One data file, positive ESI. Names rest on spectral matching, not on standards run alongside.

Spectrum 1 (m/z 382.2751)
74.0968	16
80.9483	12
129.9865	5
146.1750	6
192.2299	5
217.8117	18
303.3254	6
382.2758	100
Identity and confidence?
No annotation. Elutes at 10.7 min.

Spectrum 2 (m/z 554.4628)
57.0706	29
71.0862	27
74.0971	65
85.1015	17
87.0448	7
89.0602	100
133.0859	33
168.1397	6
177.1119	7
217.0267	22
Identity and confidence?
Ion formula C29H64NO8+; adduct and structure open. Likely class: Organooxygen compounds. (p = 1.00). Elutes at 11.1 min.
Fragment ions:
- m/z 57.0706 C4H9+
- m/z 71.0862 C5H11+
- m/z 85.1015 C6H13+
- m/z 87.0448 C4H7O2+
- m/z 168.1397 C10H18NO+

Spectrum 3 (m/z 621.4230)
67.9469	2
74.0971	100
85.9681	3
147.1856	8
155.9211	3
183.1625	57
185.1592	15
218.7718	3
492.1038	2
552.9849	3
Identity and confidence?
Unassigned. Elutes at 10.3 min.

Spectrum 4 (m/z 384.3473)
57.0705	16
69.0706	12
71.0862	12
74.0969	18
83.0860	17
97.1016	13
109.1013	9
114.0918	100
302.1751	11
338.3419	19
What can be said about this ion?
Likely formula C23H45NO3 ([M+H]+, ion C23H46NO3+). (p = 0.75). Elutes at 11.1 min.
Ranked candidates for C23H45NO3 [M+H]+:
- CCCCCCCCCCCCCCCCC(=O)NCCCCCC(=O)O (in silico), p=0.11
- 2-(heptadecanoylamino)-4-methylpentanoic acid, CCCCCCCCCCCCCCCCC(=O)NC(CC(C)C)C(=O)O (in silico), p=0.05
- other, p=0.84
Fragment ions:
- m/z 57.0705 C4H9+
- m/z 69.0706 C5H9+
- m/z 71.0862 C5H11+
- m/z 74.0969 C4H12N+
- m/z 83.0860 C6H11+
- m/z 97.1016 C7H13+
- m/z 109.1013 C8H13+
- m/z 114.0918 C6H12NO+
- m/z 338.3419 C22H44NO+

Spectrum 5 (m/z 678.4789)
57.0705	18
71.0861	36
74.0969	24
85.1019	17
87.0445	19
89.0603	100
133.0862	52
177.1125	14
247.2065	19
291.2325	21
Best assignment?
Ion formula C35H68NO11+; adduct and structure open. (p = 0.99). Elutes at 10.3 min.
Fragment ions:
- m/z 57.0705 C4H9+
- m/z 71.0861 C5H11+
- m/z 85.1019 C6H13+
- m/z 87.0445 C4H7O2+
- m/z 89.0603 C4H9O2+
- m/z 133.0862 C6H13O3+
- m/z 177.1125 C8H17O4+
- m/z 247.2065 C17H27O+
- m/z 291.2325 C19H31O2+

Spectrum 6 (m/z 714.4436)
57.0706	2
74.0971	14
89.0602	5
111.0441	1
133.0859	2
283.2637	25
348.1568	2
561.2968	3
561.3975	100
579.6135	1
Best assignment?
Unassigned. Elutes at 11.0 min.

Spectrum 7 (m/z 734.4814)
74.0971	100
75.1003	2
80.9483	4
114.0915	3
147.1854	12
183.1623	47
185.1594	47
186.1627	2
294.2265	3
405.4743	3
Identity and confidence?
No confident match or formula. Elutes at 10.6 min.

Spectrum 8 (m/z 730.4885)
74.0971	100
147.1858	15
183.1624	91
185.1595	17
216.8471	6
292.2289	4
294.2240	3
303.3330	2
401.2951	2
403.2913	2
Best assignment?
Not annotated. Elutes at 10.5 min.

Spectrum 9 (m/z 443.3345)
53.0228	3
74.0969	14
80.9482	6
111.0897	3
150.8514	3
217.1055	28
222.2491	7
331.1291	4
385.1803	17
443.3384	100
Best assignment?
Unknown. Elutes at 10.3 min.

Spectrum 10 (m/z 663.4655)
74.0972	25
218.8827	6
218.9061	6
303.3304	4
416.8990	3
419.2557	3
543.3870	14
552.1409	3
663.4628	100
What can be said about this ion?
Unknown. Elutes at 10.7 min.

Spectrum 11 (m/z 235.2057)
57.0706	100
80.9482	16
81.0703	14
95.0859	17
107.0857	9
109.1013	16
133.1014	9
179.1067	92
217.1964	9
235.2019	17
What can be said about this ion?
Ion formula C16H27O+; adduct and structure open. (p = 0.99). Elutes at 10.3 min.
Fragment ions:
- m/z 57.0706 C4H9+
- m/z 81.0703 C6H9+
- m/z 95.0859 C7H11+
- m/z 107.0857 C8H11+
- m/z 109.1013 C8H13+
- m/z 133.1014 C10H13+
- m/z 217.1964 C16H25+

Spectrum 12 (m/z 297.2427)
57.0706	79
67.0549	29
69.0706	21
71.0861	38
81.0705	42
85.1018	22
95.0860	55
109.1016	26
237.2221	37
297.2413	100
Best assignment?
C18H32O3, [M+H]+: FA 18:2;O or an isomer (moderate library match). Elutes at 10.2 min.
Fragment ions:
- m/z 57.0706 C4H9+
- m/z 67.0549 C5H7+
- m/z 69.0706 C5H9+
- m/z 71.0861 C5H11+
- m/z 81.0705 C6H9+
- m/z 85.1018 C6H13+
- m/z 95.0860 C7H11+
- m/z 109.1016 C8H13+
- m/z 297.2413 C18H33O3+ precursor

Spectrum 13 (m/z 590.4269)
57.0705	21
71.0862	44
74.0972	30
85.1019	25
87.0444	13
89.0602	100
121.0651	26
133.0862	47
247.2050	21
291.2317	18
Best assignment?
Ion formula C31H60NO9+; adduct and structure open. (p = 1.00). Elutes at 10.3 min.
Fragment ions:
- m/z 57.0705 C4H9+
- m/z 71.0862 C5H11+
- m/z 85.1019 C6H13+
- m/z 87.0444 C4H7O2+
- m/z 121.0651 C8H9O+

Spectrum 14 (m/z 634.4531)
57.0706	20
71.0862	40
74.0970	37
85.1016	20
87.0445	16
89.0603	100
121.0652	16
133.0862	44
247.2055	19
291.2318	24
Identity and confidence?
Ion formula C33H64NO10+; adduct and structure open. (p = 1.00). Elutes at 10.3 min.
Fragment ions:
- m/z 57.0706 C4H9+
- m/z 71.0862 C5H11+
- m/z 85.1016 C6H13+
- m/z 87.0445 C4H7O2+
- m/z 89.0603 C4H9O2+
- m/z 121.0652 C8H9O+
- m/z 133.0862 C6H13O3+
- m/z 247.2055 C17H27O+
- m/z 291.2318 C19H31O2+

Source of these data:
Source given for the study: environmental samples
Instrument: Q Exactive HF
Preparation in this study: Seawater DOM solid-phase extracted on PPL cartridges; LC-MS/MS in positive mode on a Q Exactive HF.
Run details: extract: PPL solid-phase extraction; method: LC-MS/MS positive mode, Q Exactive HF; material: seawater dissolved organic matter; setting: incubation experiment E1
Dataset: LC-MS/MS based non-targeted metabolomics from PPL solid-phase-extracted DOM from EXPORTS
Tags: DOM, LC-MS/MS
Repository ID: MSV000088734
